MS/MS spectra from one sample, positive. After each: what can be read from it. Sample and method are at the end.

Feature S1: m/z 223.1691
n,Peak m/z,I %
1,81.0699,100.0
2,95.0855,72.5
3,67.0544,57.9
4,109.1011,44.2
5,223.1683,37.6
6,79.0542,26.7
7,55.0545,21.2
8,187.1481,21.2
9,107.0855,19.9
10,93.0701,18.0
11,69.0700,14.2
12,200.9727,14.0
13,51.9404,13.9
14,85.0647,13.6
The ion is C14H23O2+. Confidence 1.00. tR 615 s.
Fragment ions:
  m/z 223.1683 precursor
  m/z 187.1481 C14H19+ (loss of 2 H2O)
  m/z 109.1011 C8H13+ (loss of C6H10O2)
  m/z 107.0855 C8H11+ (loss of C6H12O2)
  m/z 95.0855 C7H11+ (loss of C7H12O2)
  m/z 93.0701 C7H9+ (loss of C7H14O2)
  m/z 85.0647 C5H9O+ (loss of C9H14O)
  m/z 81.0699 C6H9+ (loss of C8H14O2)
  m/z 79.0542 C6H7+ (loss of C8H16O2)
  m/z 69.0700 C5H9+ (loss of C9H14O2)
  m/z 67.0544 C5H7+ (loss of C9H16O2)
  m/z 55.0545 C4H7+ (loss of C10H16O2)

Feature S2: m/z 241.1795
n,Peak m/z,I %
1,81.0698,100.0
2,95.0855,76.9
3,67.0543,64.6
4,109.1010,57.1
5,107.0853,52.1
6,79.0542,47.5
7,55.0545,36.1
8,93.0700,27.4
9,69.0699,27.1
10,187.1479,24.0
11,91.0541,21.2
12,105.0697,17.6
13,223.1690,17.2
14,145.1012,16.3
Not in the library, but it fragments like FA 18:2;O offset by -56.0626 = -C4H8. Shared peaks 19, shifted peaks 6. That gives C14H24O3 ([M+H]+). Reads as C4H8 fewer (shorter chain). The link is tentative. tR 615 s.
Fragment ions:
  m/z 223.1690 C14H23O2+ (loss of H2O)
  m/z 187.1479 C14H19+ (loss of 3 H2O)
  m/z 145.1012 C11H13+ (loss of C3H12O3)
  m/z 109.1010 C8H13+ (loss of C6H12O3)
  m/z 107.0853 C8H11+ (loss of C6H14O3)
  m/z 105.0697 C8H9+ (loss of C6H16O3)
  m/z 95.0855 C7H11+ (loss of C7H14O3)
  m/z 93.0700 C7H9+ (loss of C7H16O3)
  m/z 91.0541 C7H7+ (loss of C7H18O3)
  m/z 81.0698 C6H9+ (loss of C8H16O3)
  m/z 79.0542 C6H7+ (loss of C8H18O3)
  m/z 69.0699 C5H9+ (loss of C9H16O3)
  m/z 67.0543 C5H7+ (loss of C9H18O3)
  m/z 55.0545 C4H7+ (loss of C10H18O3)

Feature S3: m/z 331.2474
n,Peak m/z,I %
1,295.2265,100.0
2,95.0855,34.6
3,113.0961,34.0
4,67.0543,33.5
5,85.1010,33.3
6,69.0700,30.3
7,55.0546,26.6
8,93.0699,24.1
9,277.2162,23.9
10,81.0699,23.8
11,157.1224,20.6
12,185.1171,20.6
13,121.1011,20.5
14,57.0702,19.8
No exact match. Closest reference: FA 18:1;O2 ([M+H]+ 315.2530), shifted by +15.9949 (+O). 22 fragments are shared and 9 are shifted. Formula C18H34O5, [M+H]+. Treat the relationship as a lead only. tR 618 s.
Fragment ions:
  m/z 295.2265 C18H31O3+ (loss of 2 H2O)
  m/z 277.2162 C18H29O2+ (loss of 3 H2O)
  m/z 121.1011 C9H13+
  m/z 113.0961 C7H13O+
  m/z 95.0855 C7H11+
  m/z 93.0699 C7H9+
  m/z 85.1010 C6H13+
  m/z 81.0699 C6H9+
  m/z 69.0700 C5H9+
  m/z 67.0543 C5H7+
  m/z 57.0702 C4H9+
  m/z 55.0546 C4H7+

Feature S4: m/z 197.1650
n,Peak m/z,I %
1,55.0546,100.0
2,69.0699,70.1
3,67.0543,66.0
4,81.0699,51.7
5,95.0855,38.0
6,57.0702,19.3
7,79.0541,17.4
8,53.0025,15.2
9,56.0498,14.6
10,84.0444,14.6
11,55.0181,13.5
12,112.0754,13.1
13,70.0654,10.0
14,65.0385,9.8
Tentative composition C11H21N2O+. Confidence 0.88. tR 622 s.
Fragment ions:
  m/z 112.0754 C6H10NO+ (loss of C5H11N)
  m/z 95.0855 C7H11+ (loss of C4H10N2O)
  m/z 84.0444 C4H6NO+ (loss of C7H15N)
  m/z 81.0699 C6H9+ (loss of C5H12N2O)
  m/z 79.0541 C6H7+ (loss of C5H14N2O)
  m/z 70.0654 C4H8N+ (loss of C7H13NO)
  m/z 69.0699 C5H9+ (loss of C6H12N2O)
  m/z 67.0543 C5H7+ (loss of C6H14N2O)
  m/z 65.0385 C5H5+ (loss of C6H16N2O)
  m/z 57.0702 C4H9+ (loss of C7H12N2O)
  m/z 56.0498 C3H6N+ (loss of C8H15NO)
  m/z 55.0546 C4H7+ (loss of C7H14N2O)
  m/z 55.0181 C3H3O+ (loss of C8H18N2)
  m/z 53.0025 C3HO+ (loss of C8H20N2)

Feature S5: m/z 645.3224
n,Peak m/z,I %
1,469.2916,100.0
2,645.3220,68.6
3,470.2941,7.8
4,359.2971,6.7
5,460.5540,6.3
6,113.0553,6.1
The ion is C33H50NaO11+. Confidence 0.94. tR 641 s.
Fragment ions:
  m/z 645.3220 precursor
  m/z 469.2916 C27H42NaO5+ (loss of C6H8O6)

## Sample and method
Species: Homo sapiens
Instrument: Q Exactive
Clinical group: first episode psychosis
Material: plasma
Study: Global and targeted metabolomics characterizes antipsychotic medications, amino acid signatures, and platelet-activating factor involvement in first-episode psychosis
